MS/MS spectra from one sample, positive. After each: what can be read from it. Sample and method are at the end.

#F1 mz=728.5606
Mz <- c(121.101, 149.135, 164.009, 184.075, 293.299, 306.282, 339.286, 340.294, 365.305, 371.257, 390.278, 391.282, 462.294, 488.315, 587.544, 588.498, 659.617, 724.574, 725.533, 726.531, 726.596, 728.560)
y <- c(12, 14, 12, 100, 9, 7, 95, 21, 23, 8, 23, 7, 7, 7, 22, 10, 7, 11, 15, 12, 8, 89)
label <- c("C9H13+", NA, NA, NA, NA, "C20H36NO+", NA, NA, "C23H41O3+", NA, NA, NA, NA, "C25H47NO6P+", "C39H71O3+ (loss of C2H8NO4P)", "C37H66NO4+ (loss of C4H13O3P)", NA, NA, NA, NA, NA, "C41H79NO7P+ precursor")
-> The ion is C41H79NO7P+. Likely class: Glycerophospholipids. Retention 13.3 min.

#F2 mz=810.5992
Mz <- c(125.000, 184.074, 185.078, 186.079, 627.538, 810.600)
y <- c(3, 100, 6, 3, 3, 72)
label <- c(NA, "C5H15NO4P+", NA, NA, NA, "C46H85NO8P+ precursor")
-> Lipid: PC 38:4 (C46H84NO8P, [M+H]+). Retention 13.3 min.

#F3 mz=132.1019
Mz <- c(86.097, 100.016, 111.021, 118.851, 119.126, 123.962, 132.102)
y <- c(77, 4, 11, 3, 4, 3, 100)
label <- c("C5H12N+ (loss of CH2O2)", NA, NA, NA, NA, NA, "C6H14NO2+ precursor")
-> Likely formula C6H13NO2 ([M+H]+, ion C6H14NO2+). Likely class: Carboxylic acids and derivatives. Retention 13.4 min.
Structure candidates for C6H13NO2 [M+H]+, most likely first: Isoleucine, CCC(C)C(N)C(=O)O, p=20% | Leucine, CC(C)CC(N)C(=O)O, p=5% | not listed, p=75%

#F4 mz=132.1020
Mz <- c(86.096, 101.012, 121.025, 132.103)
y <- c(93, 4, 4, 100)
label <- c("C5H12N+ (loss of CH2O2)", NA, NA, "C6H14NO2+ precursor")
-> Likely formula C6H13NO2 ([M+H]+, ion C6H14NO2+). Likely class: Carboxylic acids and derivatives. Retention 13.4 min.
Structure candidates for C6H13NO2 [M+H]+, most likely first: Isoleucine, CCC(C)C(N)C(=O)O, p=30% | Leucine, CC(C)CC(N)C(=O)O, p=6% | not listed, p=64%

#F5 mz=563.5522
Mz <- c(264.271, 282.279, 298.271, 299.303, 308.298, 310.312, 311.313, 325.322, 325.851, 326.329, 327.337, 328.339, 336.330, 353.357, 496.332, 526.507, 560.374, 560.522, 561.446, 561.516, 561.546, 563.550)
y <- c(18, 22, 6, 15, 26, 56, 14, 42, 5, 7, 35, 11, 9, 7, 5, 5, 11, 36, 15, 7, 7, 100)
label <- c("C18H34N+", "C18H36NO+", NA, NA, "C20H38NO+", "C20H40NO+", NA, "C20H41N2O+", NA, NA, "C20H43N2O+", NA, NA, NA, NA, NA, NA, NA, NA, NA, NA, "C36H71N2O2+ precursor")
-> The ion is C36H71N2O2+. Retention 13.4 min.

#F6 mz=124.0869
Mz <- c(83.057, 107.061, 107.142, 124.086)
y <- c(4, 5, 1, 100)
label <- c(NA, "C6H7N2+ (loss of NH3)", NA, "C6H10N3+ precursor")
-> The ion is C6H10N3+. Retention 13.4 min.

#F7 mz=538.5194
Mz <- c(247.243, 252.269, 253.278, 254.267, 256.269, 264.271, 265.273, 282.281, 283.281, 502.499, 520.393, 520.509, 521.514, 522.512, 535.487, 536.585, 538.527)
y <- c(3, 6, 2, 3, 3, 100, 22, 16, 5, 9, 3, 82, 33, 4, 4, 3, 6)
label <- c(NA, "C17H34N+", NA, NA, NA, "C18H34N+", NA, "C18H36NO+", NA, "C34H64NO+ (loss of 2 H2O)", NA, "C34H66NO2+ (loss of H2O)", NA, NA, NA, NA, "C34H68NO3+ precursor")
-> [M+H]+ of Cer 18:1;O2/16:0, C34H67NO3 (rule-based lipid annotation). Retention 13.8 min.

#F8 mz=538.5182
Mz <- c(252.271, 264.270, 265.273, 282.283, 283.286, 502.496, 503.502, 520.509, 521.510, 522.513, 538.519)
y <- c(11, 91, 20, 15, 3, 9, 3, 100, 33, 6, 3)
label <- c("C17H34N+", "C18H34N+", NA, NA, NA, "C34H64NO+ (loss of 2 H2O)", NA, "C34H66NO2+ (loss of H2O)", NA, NA, "C34H68NO3+ precursor")
-> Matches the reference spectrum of Cer 18:1;O2/16:0: C34H67NO3, ion [M+H]+. Double-bond positions are not determined. Retention 13.8 min.

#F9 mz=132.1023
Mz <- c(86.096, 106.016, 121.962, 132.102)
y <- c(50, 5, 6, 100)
label <- c("C5H12N+ (loss of CH2O2)", NA, NA, "C6H14NO2+ precursor")
-> Likely formula C6H13NO2 ([M+H]+, ion C6H14NO2+). Likely class: Carboxylic acids and derivatives. Retention 14.0 min.
Structure candidates for C6H13NO2 [M+H]+, most likely first: Isoleucine, CCC(C)C(N)C(=O)O, p=30% | Leucine, CC(C)CC(N)C(=O)O, p=5% | not listed, p=65%

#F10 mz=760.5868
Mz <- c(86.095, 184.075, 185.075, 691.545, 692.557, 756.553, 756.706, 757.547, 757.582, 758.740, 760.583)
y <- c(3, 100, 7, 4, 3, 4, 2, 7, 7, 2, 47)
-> Fragments are those of a phosphatidylcholine. Mass fits PC 34:1, C42H82NO8P, as [M+H]+. Only the total of carbons and double bonds is known. Retention 14.0 min.

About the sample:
Sample origin: Mus musculus
Mass spectrometer: maXis
Treatment: normal chow diet
Method: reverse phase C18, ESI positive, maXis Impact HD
Extract: ethanol-water (9:1)
Health: NASH, CD8KO
Time: 6 months
Genotype: Cd8a knockout
Antibiotics: none
Strain: C57Bl/6
Material: feces
Study: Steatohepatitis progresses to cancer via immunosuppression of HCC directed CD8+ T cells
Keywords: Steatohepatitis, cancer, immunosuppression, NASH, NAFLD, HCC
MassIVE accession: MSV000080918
